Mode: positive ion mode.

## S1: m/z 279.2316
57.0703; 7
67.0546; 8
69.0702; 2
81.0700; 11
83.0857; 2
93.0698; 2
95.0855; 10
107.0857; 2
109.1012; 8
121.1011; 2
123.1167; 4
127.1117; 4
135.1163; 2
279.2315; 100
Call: The ion is C18H31O2+. Class: Fatty Acyls. Eluted at 7.7 min.
Peak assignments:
57.0703 C4H9+
67.0546 C5H7+
69.0702 C5H9+
81.0700 C6H9+
83.0857 C6H11+
93.0698 C7H9+
95.0855 C7H11+
107.0857 C8H11+
109.1012 C8H13+
121.1011 C9H13+
123.1167 C9H15+
127.1117 C8H15O+
135.1163 C10H15+
279.2315 C18H31O2+ (precursor)

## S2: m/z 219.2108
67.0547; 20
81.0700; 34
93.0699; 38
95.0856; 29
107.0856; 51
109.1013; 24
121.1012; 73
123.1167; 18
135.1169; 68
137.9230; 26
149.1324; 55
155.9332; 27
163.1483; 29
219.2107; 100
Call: The ion is C16H27+. Eluted at 7.7 min.
Peak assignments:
67.0547 C5H7+
81.0700 C6H9+
93.0699 C7H9+
95.0856 C7H11+
107.0856 C8H11+
109.1013 C8H13+
121.1012 C9H13+ (C7H14 lost)
123.1167 C9H15+ (C7H12 lost)
135.1169 C10H15+ (C6H12 lost)
149.1324 C11H17+ (C5H10 lost)
163.1483 C12H19+ (C4H8 lost)
219.2107 C16H27+ (precursor)

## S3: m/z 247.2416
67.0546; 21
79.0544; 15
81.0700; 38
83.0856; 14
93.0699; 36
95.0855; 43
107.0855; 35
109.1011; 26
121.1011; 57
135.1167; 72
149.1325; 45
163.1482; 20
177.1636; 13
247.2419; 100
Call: The ion is C18H31+. Eluted at 7.8 min.
Peak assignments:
67.0546 C5H7+
79.0544 C6H7+
81.0700 C6H9+
83.0856 C6H11+
93.0699 C7H9+
95.0855 C7H11+
107.0855 C8H11+
109.1011 C8H13+
121.1011 C9H13+
135.1167 C10H15+
149.1325 C11H17+ (C7H14 lost)
163.1482 C12H19+ (C6H12 lost)
177.1636 C13H21+ (C5H10 lost)
247.2419 C18H31+ (precursor)

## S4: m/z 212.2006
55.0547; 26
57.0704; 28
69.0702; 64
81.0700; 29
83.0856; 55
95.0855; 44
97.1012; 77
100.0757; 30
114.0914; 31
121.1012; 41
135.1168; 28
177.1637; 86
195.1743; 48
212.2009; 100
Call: The ion is C13H26NO+. Eluted at 7.8 min.
Peak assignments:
55.0547 C4H7+
57.0704 C4H9+
69.0702 C5H9+
81.0700 C6H9+
83.0856 C6H11+
95.0855 C7H11+
97.1012 C7H13+
100.0757 C5H10NO+
114.0914 C6H12NO+ (C7H14 lost)
135.1168 C10H15+ (C3H11NO lost)
177.1637 C13H21+ (H2O + NH3 lost)
195.1743 C13H23O+ (NH3 lost)
212.2009 C13H26NO+ (precursor)

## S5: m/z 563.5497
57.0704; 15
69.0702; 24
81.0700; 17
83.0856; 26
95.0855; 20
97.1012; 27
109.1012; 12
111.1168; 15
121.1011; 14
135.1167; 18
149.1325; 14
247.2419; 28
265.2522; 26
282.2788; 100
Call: The ion is C36H71N2O2+. Class: Fatty Acyls. Eluted at 7.8 min.
Peak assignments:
57.0704 C4H9+
69.0702 C5H9+
81.0700 C6H9+
83.0856 C6H11+
95.0855 C7H11+
97.1012 C7H13+
109.1012 C8H13+
111.1168 C8H15+
121.1011 C9H13+
135.1167 C10H15+
149.1325 C11H17+
247.2419 C18H31+
265.2522 C18H33O+
282.2788 C18H36NO+

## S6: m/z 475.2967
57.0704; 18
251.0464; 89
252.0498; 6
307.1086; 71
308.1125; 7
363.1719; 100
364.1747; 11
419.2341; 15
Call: Likely formula C28H43O4P ([M+H]+, ion C28H44O4P+). Class: Organic phosphoric acids and derivatives. Eluted at 7.9 min.
Peak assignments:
57.0704 C4H9+
251.0464 C12H12O4P+
307.1086 C16H20O4P+
363.1719 C20H28O4P+
419.2341 C24H36O4P+ (C4H8 lost)
Possible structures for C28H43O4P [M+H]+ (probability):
bis(2,4-ditert-butylphenyl) hydrogen phosphate, CC(C)(C)c1ccc(OP(=O)(O)Oc2ccc(C(C)(C)C)cc2C(C)(C)C)c(C(C)(C)C)c1 (30%)
bis(2,6-ditert-butylphenyl) hydrogen phosphate, CC(C)(C)c1cccc(C(C)(C)C)c1OP(=O)(O)Oc1c(C(C)(C)C)cccc1C(C)(C)C (7%)
CC(C)(C)CC(C)(C)c1ccc(OP(=O)(O)Oc2ccc(C(C)(C)CC(C)(C)C)cc2)cc1 (4%)
bis(3,5-ditert-butylphenyl) hydrogen phosphate, CC(C)(C)c1cc(OP(=O)(O)Oc2cc(C(C)(C)C)cc(C(C)(C)C)c2)cc(C(C)(C)C)c1 (3%)
something else (56%)

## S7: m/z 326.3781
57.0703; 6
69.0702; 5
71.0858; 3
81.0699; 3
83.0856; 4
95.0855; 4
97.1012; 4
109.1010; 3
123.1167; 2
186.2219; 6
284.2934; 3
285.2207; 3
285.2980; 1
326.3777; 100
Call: The ion is C22H48N+. Eluted at 7.9 min.
Peak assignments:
57.0703 C4H9+
69.0702 C5H9+
71.0858 C5H11+
83.0856 C6H11+
97.1012 C7H13+
186.2219 C12H28N+
326.3777 C22H48N+ (precursor)

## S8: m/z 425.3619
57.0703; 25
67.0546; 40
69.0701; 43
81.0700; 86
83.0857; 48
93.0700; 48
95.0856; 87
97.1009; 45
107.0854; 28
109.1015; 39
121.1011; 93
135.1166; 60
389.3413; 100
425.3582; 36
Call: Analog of MG 18:1; mass difference +68.0626, +C5H8. Formula C26H48O4, [M+H]+. Treat the relationship as a lead only. Eluted at 7.9 min.
Peak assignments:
57.0703 C4H9+
67.0546 C5H7+
69.0701 C5H9+
81.0700 C6H9+
83.0857 C6H11+
93.0700 C7H9+
95.0856 C7H11+
97.1009 C7H13+
107.0854 C8H11+
109.1015 C8H13+
121.1011 C9H13+
135.1166 C10H15+
425.3582 C26H49O4+ (precursor)

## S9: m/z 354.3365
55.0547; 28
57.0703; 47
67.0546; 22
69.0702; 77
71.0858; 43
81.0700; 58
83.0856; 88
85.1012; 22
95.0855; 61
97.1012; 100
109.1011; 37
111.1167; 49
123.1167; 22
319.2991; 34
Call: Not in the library, but it fragments like FA 22:1 amide offset by +15.9949 = +O. Likely C22H43NO2, observed as [M+H]+. Reads as an extra oxygen (hydroxylated or oxidized form). Treat the relationship as a lead only. Eluted at 7.9 min.
Peak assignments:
55.0547 C4H7+
57.0703 C4H9+
67.0546 C5H7+
69.0702 C5H9+
71.0858 C5H11+
81.0700 C6H9+
83.0856 C6H11+
85.1012 C6H13+
95.0855 C7H11+
97.1012 C7H13+
109.1011 C8H13+
111.1167 C8H15+
123.1167 C9H15+
319.2991 C22H39O+ (H2O + NH3 lost)

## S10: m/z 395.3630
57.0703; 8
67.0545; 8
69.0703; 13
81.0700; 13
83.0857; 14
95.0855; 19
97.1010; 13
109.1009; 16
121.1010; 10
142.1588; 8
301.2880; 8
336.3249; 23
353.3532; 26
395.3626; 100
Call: Best ion formula, uncertain: C24H47N2O2+. Eluted at 7.9 min.
Peak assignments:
57.0703 C4H9+
67.0545 C5H7+
69.0703 C5H9+
81.0700 C6H9+
83.0857 C6H11+
95.0855 C7H11+
97.1010 C7H13+
109.1009 C8H13+
121.1010 C9H13+
142.1588 C9H20N+
301.2880 C22H37+ (C2H10N2O2 lost)
336.3249 C22H42NO+ (C2H5NO lost)
353.3532 C22H45N2O+ (C2H2O lost)
395.3626 C24H47N2O2+ (precursor)

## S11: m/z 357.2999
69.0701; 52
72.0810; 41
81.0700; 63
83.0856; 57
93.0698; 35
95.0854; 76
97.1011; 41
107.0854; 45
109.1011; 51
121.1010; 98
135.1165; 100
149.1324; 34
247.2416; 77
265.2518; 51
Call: [M+H]+ of MG 18:1, C21H40O4; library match, given at the level the spectrum supports. Class: monoacylglycerol. Eluted at 8.0 min.
Peak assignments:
69.0701 C5H9+
81.0700 C6H9+
83.0856 C6H11+
93.0698 C7H9+
95.0854 C7H11+
97.1011 C7H13+
107.0854 C8H11+
109.1011 C8H13+
121.1010 C9H13+
135.1165 C10H15+
149.1324 C11H17+
247.2416 C18H31+
265.2518 C18H33O+ (C3H8O3 lost)

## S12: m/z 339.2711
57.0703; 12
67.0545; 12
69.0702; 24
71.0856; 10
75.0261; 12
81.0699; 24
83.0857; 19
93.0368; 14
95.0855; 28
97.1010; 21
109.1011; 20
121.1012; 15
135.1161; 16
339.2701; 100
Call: The ion is best explained as C21H39OS+. Eluted at 8.0 min.
Peak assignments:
57.0703 C4H9+
67.0545 C5H7+
69.0702 C5H9+
71.0856 C5H11+
75.0261 C3H7S+
81.0699 C6H9+
83.0857 C6H11+
93.0368 C3H9OS+
95.0855 C7H11+
97.1010 C7H13+
109.1011 C8H13+
121.1012 C9H13+
135.1161 C10H15+
339.2701 C21H39OS+ (precursor)

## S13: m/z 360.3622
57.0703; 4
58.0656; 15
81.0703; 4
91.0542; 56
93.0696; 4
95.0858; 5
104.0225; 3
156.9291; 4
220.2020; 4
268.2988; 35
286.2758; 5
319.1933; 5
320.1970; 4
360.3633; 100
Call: [M]+ of C25H46N: Cetalkonium, CCCCCCCCCCCCCCCC[N+](C)(C)Cc1ccccc1, or an isomer much like it. Class: Benzene and substituted derivatives. Eluted at 8.0 min.
Peak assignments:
57.0703 C4H9+
58.0656 C3H8N+
81.0703 C6H9+
91.0542 C7H7+
93.0696 C7H9+
95.0858 C7H11+
268.2988 C18H38N+ (C7H8 lost)
360.3633 C25H46N+ (precursor)
Possible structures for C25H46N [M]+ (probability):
Cetalkonium, CCCCCCCCCCCCCCCC[N+](C)(C)Cc1ccccc1 (94%)
something else (6%)

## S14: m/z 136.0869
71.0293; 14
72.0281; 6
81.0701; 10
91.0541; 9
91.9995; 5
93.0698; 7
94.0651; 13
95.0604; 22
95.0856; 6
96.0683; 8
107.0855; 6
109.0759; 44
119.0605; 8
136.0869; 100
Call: The ion is C7H10N3+. Eluted at 8.1 min.
Peak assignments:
81.0701 C6H9+ (CHN3 lost)
94.0651 C6H8N+ (CH2N2 lost)
95.0604 C5H7N2+ (C2H3N lost)
109.0759 C6H9N2+ (HCN lost)
119.0605 C7H7N2+ (NH3 lost)
136.0869 C7H10N3+ (precursor)

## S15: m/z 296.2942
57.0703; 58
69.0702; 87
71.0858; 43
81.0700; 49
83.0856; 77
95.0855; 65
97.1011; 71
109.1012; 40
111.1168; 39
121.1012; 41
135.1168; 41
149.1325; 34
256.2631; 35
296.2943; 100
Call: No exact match. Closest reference: FA 22:1 amide ([M+H]+ 338.3417), shifted by -42.0470 (-C3H6). Likely C19H37NO, observed as [M+H]+. Suggests C3H6 fewer (shorter chain). Eluted at 8.1 min.
Peak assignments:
57.0703 C4H9+
69.0702 C5H9+
71.0858 C5H11+
81.0700 C6H9+
83.0856 C6H11+
95.0855 C7H11+
97.1011 C7H13+
109.1012 C8H13+
111.1168 C8H15+
121.1012 C9H13+
135.1168 C10H15+
149.1325 C11H17+
296.2943 C19H38NO+ (precursor)

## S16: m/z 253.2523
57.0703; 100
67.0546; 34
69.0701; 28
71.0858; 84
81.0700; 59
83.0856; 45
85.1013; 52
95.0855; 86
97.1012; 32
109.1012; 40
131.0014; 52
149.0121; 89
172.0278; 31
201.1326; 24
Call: The ion is C17H33O+. Eluted at 8.1 min.
Peak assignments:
57.0703 C4H9+
67.0546 C5H7+
69.0701 C5H9+
71.0858 C5H11+
81.0700 C6H9+
83.0856 C6H11+
85.1013 C6H13+
95.0855 C7H11+
97.1012 C7H13+
109.1012 C8H13+
Possible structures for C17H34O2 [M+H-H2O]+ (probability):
4-hydroxyheptadecan-6-one, CCCCCCCCCCCC(=O)CC(O)CCC (16%)
2-hydroxyheptadecan-4-one, CCCCCCCCCCCCCC(=O)CC(C)O (12%)
something else (72%)

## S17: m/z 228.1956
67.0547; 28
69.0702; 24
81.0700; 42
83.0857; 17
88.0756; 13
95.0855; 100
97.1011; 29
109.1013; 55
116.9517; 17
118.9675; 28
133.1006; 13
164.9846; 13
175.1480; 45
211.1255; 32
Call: The ion is C13H26NO2+. Eluted at 8.2 min.
Peak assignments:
67.0547 C5H7+
69.0702 C5H9+
81.0700 C6H9+
83.0857 C6H11+
88.0756 C4H10NO+
95.0855 C7H11+
97.1011 C7H13+
109.1013 C8H13+
133.1006 C10H13+ (C3H13NO2 lost)
175.1480 C13H19+ (2 H2O + NH3 lost)

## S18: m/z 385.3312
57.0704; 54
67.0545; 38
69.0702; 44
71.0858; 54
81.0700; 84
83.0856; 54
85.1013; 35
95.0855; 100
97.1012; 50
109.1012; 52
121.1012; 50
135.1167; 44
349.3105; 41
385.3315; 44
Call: Likely formula C23H44O4 ([M+H]+, ion C23H45O4+). Class: Fatty Acyls. Eluted at 8.2 min.
Peak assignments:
57.0704 C4H9+
67.0545 C5H7+
69.0702 C5H9+
71.0858 C5H11+
81.0700 C6H9+
83.0856 C6H11+
85.1013 C6H13+
95.0855 C7H11+
97.1012 C7H13+
109.1012 C8H13+
121.1012 C9H13+
135.1167 C10H15+
349.3105 C23H41O2+ (2 H2O lost)
385.3315 C23H45O4+ (precursor)
Possible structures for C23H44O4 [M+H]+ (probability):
Tricosanedioic acid, O=C(O)CCCCCCCCCCCCCCCCCCCCCC(=O)O (7%)
something else (93%)

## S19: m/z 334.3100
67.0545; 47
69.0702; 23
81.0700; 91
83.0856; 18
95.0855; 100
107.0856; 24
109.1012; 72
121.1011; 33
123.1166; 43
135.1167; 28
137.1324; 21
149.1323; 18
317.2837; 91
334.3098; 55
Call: The ion is C22H40NO+. Class: Fatty Acyls. Eluted at 8.2 min.
Peak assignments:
67.0545 C5H7+
69.0702 C5H9+
81.0700 C6H9+
83.0856 C6H11+
95.0855 C7H11+
107.0856 C8H11+
109.1012 C8H13+
121.1011 C9H13+
123.1166 C9H15+
135.1167 C10H15+
137.1324 C10H17+
149.1323 C11H17+
317.2837 C22H37O+ (NH3 lost)
334.3098 C22H40NO+ (precursor)

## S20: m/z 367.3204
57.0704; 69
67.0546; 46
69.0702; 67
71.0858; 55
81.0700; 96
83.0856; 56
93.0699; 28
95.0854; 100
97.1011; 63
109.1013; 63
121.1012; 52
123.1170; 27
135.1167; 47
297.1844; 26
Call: Lipid MG 20:1 (C23H44O4, [M+H-H2O]+); chains and positions are not fixed. Eluted at 8.2 min.
Peak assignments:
57.0704 C4H9+
67.0546 C5H7+
69.0702 C5H9+
71.0858 C5H11+
81.0700 C6H9+
83.0856 C6H11+
93.0699 C7H9+
95.0854 C7H11+
97.1011 C7H13+
109.1013 C8H13+
121.1012 C9H13+
123.1170 C9H15+
135.1167 C10H15+

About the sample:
Species: Mus musculus
Acquired on: Q Exactive
Preparation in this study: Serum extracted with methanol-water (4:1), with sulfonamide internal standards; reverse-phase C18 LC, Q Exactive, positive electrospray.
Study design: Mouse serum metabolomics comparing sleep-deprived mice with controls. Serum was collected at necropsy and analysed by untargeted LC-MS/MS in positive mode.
Extract: methanol-water (4:1)
Strain: C57BL/6N
Method: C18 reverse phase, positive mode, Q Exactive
Treatment: sleep deprivation
Material: serum
Dataset: ONR Primary - plasma
